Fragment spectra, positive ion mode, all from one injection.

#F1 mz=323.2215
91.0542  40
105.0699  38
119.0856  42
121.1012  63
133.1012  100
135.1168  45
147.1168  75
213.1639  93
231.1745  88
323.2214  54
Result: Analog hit: Dihydrotestosterone | CC12CCC3C(CCC4CC(=O)CCC43C)C1CCC2O | [M+H]+ | delta +31.9898 | +O2. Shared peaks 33, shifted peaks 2. So [M+H]+ of C19H30O4. The link is tentative. Elutes at 550 s.
Peaks:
  91.0542 C7H7+
  105.0699 C8H9+
  119.0856 C9H11+
  121.1012 C9H13+
  133.1012 C10H13+ loss of C9H18O4
  135.1168 C10H15+ loss of C9H16O4
  147.1168 C11H15+ loss of C8H16O4
  213.1639 C16H21+ loss of C3H10O4
  323.2214 precursor

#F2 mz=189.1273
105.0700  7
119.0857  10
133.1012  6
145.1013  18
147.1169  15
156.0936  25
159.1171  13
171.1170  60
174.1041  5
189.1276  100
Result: Composition C13H17O+; not identified further. Confidence 1.00. Elutes at 568 s.
Peaks:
  105.0700 C8H9+ loss of C5H8O
  119.0857 C9H11+ loss of C4H6O
  133.1012 C10H13+ loss of C3H4O
  145.1013 C11H13+ loss of C2H4O
  147.1169 C11H15+ loss of C2H2O
  156.0936 C12H12+•
  159.1171 C12H15+ loss of CH2O
  171.1170 C13H15+ loss of H2O
  189.1276 precursor

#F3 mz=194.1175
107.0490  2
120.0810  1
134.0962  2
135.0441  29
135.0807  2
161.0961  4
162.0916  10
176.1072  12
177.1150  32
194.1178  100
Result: C11H16NO2+; most likely C11H15NO2 as [M+H]+. No structure assigned. Confidence 0.90. Elutes at 547 s.
Peaks:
  107.0490 C7H7O+ loss of C4H9NO
  120.0810 C8H10N+ loss of C3H6O2
  134.0962 C9H12N+ loss of C2H4O2
  135.0441 C8H7O2+ loss of C3H9N
  135.0807 C9H11O+ loss of C2H5NO
  162.0916 C10H12NO+ loss of CH4O
  176.1072 C11H14NO+ loss of H2O
  194.1178 precursor

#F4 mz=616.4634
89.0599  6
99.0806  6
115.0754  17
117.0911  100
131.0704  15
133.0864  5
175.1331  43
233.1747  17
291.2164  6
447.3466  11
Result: [M+NH4]+ of C30H62O11: PPG (10), CC(O)COC(C)COC(C)COC(C)COC(C)COC(C)COC(C)COC(C)COC(C)COC(C)CO, or an isomer much like it. Class: Organooxygen compounds. Confidence 0.93. Elutes at 550 s.
Peaks:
  89.0599 C4H9O2+
  99.0806 C6H11O+
  115.0754 C6H11O2+
  117.0911 C6H13O2+
  131.0704 C6H11O3+
  133.0864 C6H13O3+
  175.1331 C9H19O3+
  233.1747 C12H25O4+
  291.2164 C15H31O5+
Candidates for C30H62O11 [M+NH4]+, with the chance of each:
  PPG (10), CC(O)COC(C)COC(C)COC(C)COC(C)COC(C)COC(C)COC(C)COC(C)COC(C)CO (0.47)
  CC(O)COC(C)COC(C)COC(C)COC(C)COCC(C)OCC(C)OCC(C)OCC(C)OCC(C)O (0.10)
  something else (0.43)

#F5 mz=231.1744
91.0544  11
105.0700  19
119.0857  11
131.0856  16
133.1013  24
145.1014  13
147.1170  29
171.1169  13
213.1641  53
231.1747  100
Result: Composition C16H23O+; not identified further. Confidence 1.00. Elutes at 551 s.
Peaks:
  91.0544 C7H7+ loss of C9H16O
  105.0700 C8H9+ loss of C8H14O
  119.0857 C9H11+ loss of C7H12O
  131.0856 C10H11+ loss of C6H12O
  133.1013 C10H13+ loss of C6H10O
  145.1014 C11H13+ loss of C5H10O
  147.1170 C11H15+ loss of C5H8O
  171.1169 C13H15+ loss of C3H8O
  213.1641 C16H21+ loss of H2O
  231.1747 precursor

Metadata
Organism or sample type: Pseudo-nitzschia delicatissima
Mass spectrometer: Q-Exactive
Extract: unfiltered
Material: culture dissolved organic matter
Project: Pseudonitzschia Metabolomes
